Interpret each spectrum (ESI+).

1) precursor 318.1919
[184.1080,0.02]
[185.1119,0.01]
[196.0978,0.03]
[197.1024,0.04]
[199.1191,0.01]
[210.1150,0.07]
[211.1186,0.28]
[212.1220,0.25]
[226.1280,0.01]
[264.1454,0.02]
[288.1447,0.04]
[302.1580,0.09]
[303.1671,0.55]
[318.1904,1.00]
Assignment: Unknown. Elutes at 0.9 min.

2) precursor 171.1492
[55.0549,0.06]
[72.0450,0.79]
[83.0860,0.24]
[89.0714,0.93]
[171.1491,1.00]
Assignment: Likely formula C9H18N2O ([M+H]+, ion C9H19N2O+). Elutes at 0.9 min.
Assigned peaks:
  55.0549 = C4H7+
  72.0450 = C3H6NO+ loss of C6H13N
  83.0860 = C6H11+ loss of C3H8N2O
  89.0714 = C3H9N2O+ loss of C6H10
  171.1491 = C9H19N2O+ (precursor)
Candidates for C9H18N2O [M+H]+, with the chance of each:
  3-Cyclohexyl-1,1-dimethylurea, CN(C)C(=O)NC1CCCCC1 (15%)
  none of these (85%)

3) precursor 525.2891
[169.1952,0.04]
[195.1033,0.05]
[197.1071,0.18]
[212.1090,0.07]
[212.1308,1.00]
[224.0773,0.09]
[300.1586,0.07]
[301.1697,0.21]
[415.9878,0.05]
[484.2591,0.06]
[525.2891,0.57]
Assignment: Unassigned. Elutes at 1.0 min.

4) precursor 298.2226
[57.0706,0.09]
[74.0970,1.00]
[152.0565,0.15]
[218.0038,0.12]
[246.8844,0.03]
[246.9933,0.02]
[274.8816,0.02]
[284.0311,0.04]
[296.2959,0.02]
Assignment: No confident match or formula. Elutes at 1.1 min.

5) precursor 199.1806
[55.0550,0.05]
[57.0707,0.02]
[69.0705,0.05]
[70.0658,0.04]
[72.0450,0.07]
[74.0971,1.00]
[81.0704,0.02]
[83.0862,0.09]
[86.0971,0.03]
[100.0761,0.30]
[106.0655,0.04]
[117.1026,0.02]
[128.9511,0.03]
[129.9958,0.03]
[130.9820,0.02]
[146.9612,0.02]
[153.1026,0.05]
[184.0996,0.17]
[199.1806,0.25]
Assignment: The ion is C11H23N2O+. Possibly formed in the source. Elutes at 1.1 min.
Assigned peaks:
  55.0550 = C4H7+
  69.0705 = C5H9+
  70.0658 = C4H8N+
  72.0450 = C3H6NO+
  74.0971 = C4H12N+
  83.0862 = C6H11+
  100.0761 = C5H10NO+ loss of C6H13N
  199.1806 = C11H23N2O+ (precursor)

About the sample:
Mass spectrometer: Q Exactive HF
Study design: Exo-metabolomics of culture supernatant from iron oxidizing bacteria, compared with medium blanks. Supernatants were solid phase extracted and analysed by untargeted LC-MS/MS.
Preparation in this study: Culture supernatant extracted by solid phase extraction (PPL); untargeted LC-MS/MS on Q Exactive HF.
Material: culture supernatant
Extract: solid phase extraction (PPL)
Data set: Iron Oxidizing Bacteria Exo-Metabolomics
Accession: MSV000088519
